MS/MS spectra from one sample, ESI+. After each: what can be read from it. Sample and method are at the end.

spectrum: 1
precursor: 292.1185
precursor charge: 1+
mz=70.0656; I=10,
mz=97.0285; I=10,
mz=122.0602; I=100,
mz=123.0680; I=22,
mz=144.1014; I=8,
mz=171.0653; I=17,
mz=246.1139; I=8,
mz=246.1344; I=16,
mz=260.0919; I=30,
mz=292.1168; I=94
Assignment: Composition C15H18NO5+; not identified further. RT 28 s.
Assigned peaks: 292.1168 C15H18NO5+ (precursor); 260.0919 C14H14NO4+ (loss of CH4O); 171.0653 C8H11O4+; 144.1014 C7H14NO2+; 123.0680 C7H9NO+•; 122.0602 C7H8NO+; 97.0285 C5H5O2+; 70.0656 C4H8N+

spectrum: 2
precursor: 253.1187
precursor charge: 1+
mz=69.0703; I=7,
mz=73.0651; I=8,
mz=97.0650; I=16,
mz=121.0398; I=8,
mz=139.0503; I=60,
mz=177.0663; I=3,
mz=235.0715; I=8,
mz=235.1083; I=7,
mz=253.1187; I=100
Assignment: Composition C12H17N2O4+; not identified further. RT 29 s.
Assigned peaks: 253.1187 C12H17N2O4+ (precursor); 235.1083 C12H15N2O3+ (loss of H2O); 177.0663 C9H9N2O2+ (loss of C3H8O2); 139.0503 C6H7N2O2+; 121.0398 C6H5N2O+; 97.0650 C6H9O+; 73.0651 C4H9O+; 69.0703 C5H9+

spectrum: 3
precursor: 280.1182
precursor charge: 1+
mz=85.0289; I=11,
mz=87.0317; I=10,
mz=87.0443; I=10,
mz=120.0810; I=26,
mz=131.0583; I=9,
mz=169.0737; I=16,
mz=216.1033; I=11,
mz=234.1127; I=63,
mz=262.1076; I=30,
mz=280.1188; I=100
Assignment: Composition C14H18NO5+; not identified further. Likely class: Carboxylic acids and derivatives. RT 29 s.
Assigned peaks: 280.1188 C14H18NO5+ (precursor); 262.1076 C14H16NO4+ (loss of H2O); 234.1127 C13H16NO3+ (loss of CH2O2); 169.0737 C8H11NO3+•; 120.0810 C8H10N+; 87.0443 C4H7O2+; 85.0289 C4H5O2+

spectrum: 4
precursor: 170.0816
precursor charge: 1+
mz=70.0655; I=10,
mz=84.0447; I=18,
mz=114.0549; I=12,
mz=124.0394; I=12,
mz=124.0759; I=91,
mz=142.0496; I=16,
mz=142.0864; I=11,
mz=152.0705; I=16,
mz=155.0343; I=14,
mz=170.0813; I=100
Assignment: Composition C8H12NO3+; not identified further. RT 30 s.
Assigned peaks: 170.0813 C8H12NO3+ (precursor); 152.0705 C8H10NO2+ (loss of H2O); 142.0864 C7H12NO2+ (loss of CO); 142.0496 C6H8NO3+ (loss of C2H4); 124.0759 C7H10NO+ (loss of CH2O2); 124.0394 C6H6NO2+ (loss of C2H6O); 114.0549 C5H8NO2+ (loss of C3H4O); 84.0447 C4H6NO+ (loss of C4H6O2); 70.0655 C4H8N+

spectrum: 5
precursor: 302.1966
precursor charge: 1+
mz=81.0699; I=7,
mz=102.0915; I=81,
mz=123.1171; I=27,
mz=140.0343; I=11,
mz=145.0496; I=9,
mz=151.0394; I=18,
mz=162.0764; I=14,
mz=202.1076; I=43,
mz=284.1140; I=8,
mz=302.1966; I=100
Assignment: Likely formula C15H27NO5 ([M+H]+, ion C15H28NO5+). RT 30 s.
Assigned peaks: 302.1966 C15H28NO5+ (precursor); 202.1076 C9H16NO4+; 162.0764 C6H12NO4+; 151.0394 C8H7O3+; 145.0496 C6H9O4+; 140.0343 C6H6NO3+; 123.1171 C9H15+; 102.0915 C5H12NO+; 81.0699 C6H9+
Ranked candidates for C15H27NO5 [M+H]+: CC1(C)CC(O)CC(C)(C)N1CCOC(=O)CCC(=O)O 0.30; CC1(C)CC(OC(=O)CCC(=O)O)CC(C)(C)N1CCO 0.30; none of these 0.40

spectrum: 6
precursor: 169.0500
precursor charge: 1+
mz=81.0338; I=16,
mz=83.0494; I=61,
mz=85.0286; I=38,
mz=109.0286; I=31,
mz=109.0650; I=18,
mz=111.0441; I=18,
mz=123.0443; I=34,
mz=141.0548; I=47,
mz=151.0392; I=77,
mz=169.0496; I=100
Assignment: Composition C8H9O4+; not identified further. RT 31 s.
Assigned peaks: 169.0496 C8H9O4+ (precursor); 151.0392 C8H7O3+ (loss of H2O); 141.0548 C7H9O3+ (loss of CO); 123.0443 C7H7O2+ (loss of CH2O2); 111.0441 C6H7O2+ (loss of C2H2O2); 109.0286 C6H5O2+ (loss of C2H4O2); 85.0286 C4H5O2+ (loss of C4H4O2); 83.0494 C5H7O+ (loss of C3H2O3); 81.0338 C5H5O+ (loss of C3H4O3)

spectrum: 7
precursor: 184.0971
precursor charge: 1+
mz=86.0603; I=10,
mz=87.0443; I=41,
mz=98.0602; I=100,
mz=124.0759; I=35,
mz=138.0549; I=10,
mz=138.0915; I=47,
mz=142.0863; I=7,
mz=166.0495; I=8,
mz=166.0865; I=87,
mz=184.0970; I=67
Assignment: Composition C9H14NO3+; not identified further. RT 33 s.
Assigned peaks: 184.0970 C9H14NO3+ (precursor); 166.0865 C9H12NO2+ (loss of H2O); 142.0863 C7H12NO2+ (loss of C2H2O); 138.0915 C8H12NO+ (loss of CH2O2); 138.0549 C7H8NO2+ (loss of C2H6O); 124.0759 C7H10NO+ (loss of C2H4O2); 98.0602 C5H8NO+ (loss of C4H6O2); 87.0443 C4H7O2+ (loss of C5H7NO); 86.0603 C4H8NO+ (loss of C5H6O2)

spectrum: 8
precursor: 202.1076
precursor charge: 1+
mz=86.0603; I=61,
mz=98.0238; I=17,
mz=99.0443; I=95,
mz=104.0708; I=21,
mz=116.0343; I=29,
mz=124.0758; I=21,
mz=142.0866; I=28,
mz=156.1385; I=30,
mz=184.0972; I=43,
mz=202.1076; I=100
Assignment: Composition C9H16NO4+; not identified further. RT 33 s.
Assigned peaks: 202.1076 C9H16NO4+ (precursor); 184.0972 C9H14NO3+ (loss of H2O); 142.0866 C7H12NO2+ (loss of C2H4O2); 124.0758 C7H10NO+ (loss of C2H6O3); 116.0343 C4H6NO3+ (loss of C5H10O); 104.0708 C4H10NO2+ (loss of C5H6O2); 99.0443 C5H7O2+; 98.0238 C4H4NO2+; 86.0603 C4H8NO+

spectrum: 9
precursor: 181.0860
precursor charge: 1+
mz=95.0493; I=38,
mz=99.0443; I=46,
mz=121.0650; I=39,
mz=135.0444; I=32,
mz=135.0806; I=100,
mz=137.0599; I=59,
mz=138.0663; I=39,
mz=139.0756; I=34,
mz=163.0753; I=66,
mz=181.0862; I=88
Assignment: Composition C10H13O3+; not identified further. RT 33 s.
Assigned peaks: 181.0862 C10H13O3+ (precursor); 163.0753 C10H11O2+ (loss of H2O); 139.0756 C8H11O2+ (loss of C2H2O); 137.0599 C8H9O2+ (loss of C2H4O); 135.0806 C9H11O+ (loss of CH2O2); 135.0444 C8H7O2+ (loss of C2H6O); 121.0650 C8H9O+ (loss of C2H4O2); 99.0443 C5H7O2+ (loss of C5H6O); 95.0493 C6H7O+ (loss of C4H6O2)

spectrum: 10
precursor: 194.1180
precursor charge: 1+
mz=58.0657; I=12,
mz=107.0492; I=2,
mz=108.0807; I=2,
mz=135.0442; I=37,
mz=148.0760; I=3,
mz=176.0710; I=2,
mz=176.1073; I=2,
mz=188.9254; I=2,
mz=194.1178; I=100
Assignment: Likely formula C11H16NO2 ([M]+, ion C11H16NO2+). RT 36 s.
Assigned peaks: 194.1178 C11H16NO2+ (precursor); 176.1073 C11H14NO+ (loss of H2O); 148.0760 C9H10NO+ (loss of C2H6O); 135.0442 C8H7O2+ (loss of C3H9N); 108.0807 C7H10N+ (loss of C4H6O2); 107.0492 C7H7O+ (loss of C4H9NO); 58.0657 C3H8N+
Ranked candidates for C11H16NO2 [M]+: (4-carboxyphenyl)methyl-trimethylazanium, C[N+](C)(C)Cc1ccc(C(=O)O)cc1 0.50; (3-carboxyphenyl)methyl-trimethylazanium, C[N+](C)(C)Cc1cccc(C(=O)O)c1 0.06; none of these 0.44

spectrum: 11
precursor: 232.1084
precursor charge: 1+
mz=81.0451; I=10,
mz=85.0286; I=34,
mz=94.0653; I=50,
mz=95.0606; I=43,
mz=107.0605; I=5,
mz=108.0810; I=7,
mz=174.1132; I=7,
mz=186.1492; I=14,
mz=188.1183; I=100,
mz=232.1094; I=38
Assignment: Composition C12H14N3O2+; not identified further. RT 37 s.
Assigned peaks: 232.1094 C12H14N3O2+ (precursor); 188.1183 C11H14N3+ (loss of CO2); 108.0810 C7H10N+; 107.0605 C6H7N2+; 95.0606 C5H7N2+; 94.0653 C6H8N+; 85.0286 C4H5O2+; 81.0451 C4H5N2+

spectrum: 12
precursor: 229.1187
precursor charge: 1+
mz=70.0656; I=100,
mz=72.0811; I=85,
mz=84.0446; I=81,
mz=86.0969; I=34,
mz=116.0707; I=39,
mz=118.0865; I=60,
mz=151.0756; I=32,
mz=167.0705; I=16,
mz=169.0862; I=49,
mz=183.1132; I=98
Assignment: Likely formula C10H16N2O4 ([M+H]+, ion C10H17N2O4+). Likely class: Carboxylic acids and derivatives. RT 40 s.
Assigned peaks: 183.1132 C9H15N2O2+ (loss of CH2O2); 169.0862 C9H13O3+ (loss of CH4N2O); 167.0705 C9H11O3+ (loss of CH6N2O); 151.0756 C9H11O2+ (loss of CH6N2O2); 118.0865 C5H12NO2+; 116.0707 C5H10NO2+; 86.0969 C5H12N+; 84.0446 C4H6NO+; 72.0811 C4H10N+; 70.0656 C4H8N+
Ranked candidates for C10H16N2O4 [M+H]+: Pyroglutamylvaline, CC(C)C(NC(=O)C1CCC(=O)N1)C(=O)O 0.30; 3-(3,6-dioxo-5-propan-2-ylpiperazin-2-yl)propanoic acid, CC(C)C1NC(=O)C(CCC(=O)O)NC1=O 0.05; none of these 0.65

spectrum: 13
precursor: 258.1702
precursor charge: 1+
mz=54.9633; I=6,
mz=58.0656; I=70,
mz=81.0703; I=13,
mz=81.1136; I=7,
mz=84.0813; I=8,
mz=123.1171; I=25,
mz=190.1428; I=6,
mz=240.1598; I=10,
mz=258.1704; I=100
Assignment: Likely formula C13H23NO4 ([M+H]+, ion C13H24NO4+). RT 41 s.
Assigned peaks: 258.1704 C13H24NO4+ (precursor); 240.1598 C13H22NO3+ (loss of H2O); 123.1171 C9H15+; 84.0813 C5H10N+; 81.0703 C6H9+; 58.0656 C3H8N+
Ranked candidates for C13H23NO4 [M+H]+: 4-oxo-4-(2,2,6,6-tetramethylpiperidin-4-yl)oxybutanoic acid, CC1(C)CC(OC(=O)CCC(=O)O)CC(C)(C)N1 0.39; COC(=O)CC(=O)OC1CC(C)(C)NC(C)(C)C1 0.07; none of these 0.54

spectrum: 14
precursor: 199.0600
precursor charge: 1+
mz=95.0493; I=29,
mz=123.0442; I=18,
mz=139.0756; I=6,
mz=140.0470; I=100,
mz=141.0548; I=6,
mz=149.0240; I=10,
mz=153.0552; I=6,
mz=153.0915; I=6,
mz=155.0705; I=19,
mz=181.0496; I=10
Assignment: C9H10O5, [M+H]+: Syringic acid or an isomer (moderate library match). c1c(C(=O)O)cc(OC)c(O)c1OC. (Benzenoids / Benzene and substituted derivatives). RT 42 s.
Assigned peaks: 181.0496 C9H9O4+ (loss of H2O); 155.0705 C8H11O3+ (loss of CO2); 149.0240 C8H5O3+ (loss of CH6O2); 140.0470 C7H8O3+•; 123.0442 C7H7O2+ (loss of C2H4O3); 95.0493 C6H7O+

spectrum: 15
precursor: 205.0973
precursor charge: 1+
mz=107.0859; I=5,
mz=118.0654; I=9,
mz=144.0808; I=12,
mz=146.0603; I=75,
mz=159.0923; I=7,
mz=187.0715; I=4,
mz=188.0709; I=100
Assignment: Neutral formula C11H12N2O2 ([M+H]+); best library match Tryptophan, SMILES NC(Cc1c[nH]c2ccccc12)C(=O)O. Alternative with the same formula: O=C(O)CNCc1c[nH]c2ccccc12. Class: Organoheterocyclic compounds > Indoles and derivatives. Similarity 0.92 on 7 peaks. RT 46 s.
Assigned peaks: 188.0709 C11H10NO2+ (loss of NH3); 159.0923 C10H11N2+ (loss of CH2O2); 146.0603 C9H8NO+ (loss of C2H5NO); 144.0808 C10H10N+ (loss of CH3NO2); 118.0654 C8H8N+ (loss of C3H5NO2)

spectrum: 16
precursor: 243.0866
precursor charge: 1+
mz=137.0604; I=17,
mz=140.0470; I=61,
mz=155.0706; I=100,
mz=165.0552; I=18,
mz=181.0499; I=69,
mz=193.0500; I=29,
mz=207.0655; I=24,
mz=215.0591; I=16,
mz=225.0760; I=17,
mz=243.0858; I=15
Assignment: Likely formula C11H14O6 ([M+H]+, ion C11H15O6+). Likely class: Organooxygen compounds. RT 51 s.
Assigned peaks: 243.0858 C11H15O6+ (precursor); 225.0760 C11H13O5+ (loss of H2O); 207.0655 C11H11O4+ (loss of 2 H2O); 193.0500 C10H9O4+ (loss of CH6O2); 181.0499 C9H9O4+ (loss of C2H6O2); 165.0552 C9H9O3+ (loss of C2H6O3); 155.0706 C8H11O3+ (loss of C3H4O3); 140.0470 C7H8O3+•; 137.0604 C8H9O2+
Ranked candidates for C11H14O6 [M+H]+: 2,3-dihydroxy-1-(4-hydroxy-3,5-dimethoxyphenyl)propan-1-one, COc1cc(C(=O)C(O)CO)cc(OC)c1O 0.48; methyl 2-hydroxy-2-(4-hydroxy-3,5-dimethoxyphenyl)acetate, COC(=O)C(O)c1cc(OC)c(O)c(OC)c1 0.04; none of these 0.48

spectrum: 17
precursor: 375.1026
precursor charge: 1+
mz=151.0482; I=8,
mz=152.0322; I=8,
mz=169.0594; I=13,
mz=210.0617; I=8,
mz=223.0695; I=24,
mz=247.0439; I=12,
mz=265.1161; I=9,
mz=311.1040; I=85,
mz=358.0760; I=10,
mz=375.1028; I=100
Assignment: Likely formula C13H24N2O5S2 ([M+Na]+, ion C13H24N2NaO5S2+). Likely class: Carboxylic acids and derivatives. RT 52 s.
Assigned peaks: 375.1028 C13H24N2NaO5S2+ (precursor); 358.0760 C13H21NNaO5S2+ (loss of NH3); 311.1040 C12H20N2NaO4S+ (loss of CH4OS); 265.1161 C11H18N2NaO4+; 247.0439 C8H16NaO3S2+; 223.0695 C8H12N2NaO4+; 210.0617 C7H16NO2S2+; 169.0594 C5H10N2NaO3+; 152.0322 C5H7NNaO3+; 151.0482 C5H8N2NaO2+

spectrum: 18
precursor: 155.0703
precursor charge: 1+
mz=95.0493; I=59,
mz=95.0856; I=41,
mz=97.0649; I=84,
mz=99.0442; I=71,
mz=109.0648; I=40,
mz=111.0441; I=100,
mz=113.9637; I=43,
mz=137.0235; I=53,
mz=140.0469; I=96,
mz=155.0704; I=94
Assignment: Likely formula C8H10O3 ([M+H]+, ion C8H11O3+). RT 56 s.
Assigned peaks: 155.0704 C8H11O3+ (precursor); 140.0469 C7H8O3+•; 111.0441 C6H7O2+ (loss of C2H4O); 109.0648 C7H9O+ (loss of CH2O2); 99.0442 C5H7O2+ (loss of C3H4O); 97.0649 C6H9O+ (loss of C2H2O2); 95.0493 C6H7O+ (loss of C2H4O2)

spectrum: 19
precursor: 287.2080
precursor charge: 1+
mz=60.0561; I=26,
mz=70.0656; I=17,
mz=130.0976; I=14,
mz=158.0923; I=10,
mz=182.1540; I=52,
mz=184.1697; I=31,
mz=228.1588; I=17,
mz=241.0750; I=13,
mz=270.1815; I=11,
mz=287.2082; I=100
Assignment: Likely formula C13H26N4O3 ([M+H]+, ion C13H27N4O3+). Likely class: Carboxylic acids and derivatives. RT 59 s.
Assigned peaks: 287.2082 C13H27N4O3+ (precursor); 270.1815 C13H24N3O3+ (loss of NH3); 184.1697 C11H22NO+; 182.1540 C11H20NO+; 158.0923 C6H12N3O2+; 130.0976 C5H12N3O+; 70.0656 C4H8N+

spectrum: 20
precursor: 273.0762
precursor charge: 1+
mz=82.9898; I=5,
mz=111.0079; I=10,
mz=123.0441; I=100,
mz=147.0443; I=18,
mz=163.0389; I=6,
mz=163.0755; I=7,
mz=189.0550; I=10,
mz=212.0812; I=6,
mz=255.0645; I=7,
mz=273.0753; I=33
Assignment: Composition C15H13O5+; not identified further. RT 61 s.
Assigned peaks: 273.0753 C15H13O5+ (precursor); 189.0550 C11H9O3+ (loss of C4H4O2); 163.0389 C9H7O3+; 147.0443 C9H7O2+; 123.0441 C7H7O2+; 111.0079 C5H3O3+

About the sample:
Sample origin: Homo sapiens
Acquired on: Q Exactive
This injection: extract: ethanol-water (1:1); material: skin swab; clinical group: Staphylococcus aureus device infection; treatment: bacteriophage therapy with antibiotics; method: C18 reverse phase, positive ESI, Q Exactive; time: day 24
Dataset: Bacteriophage
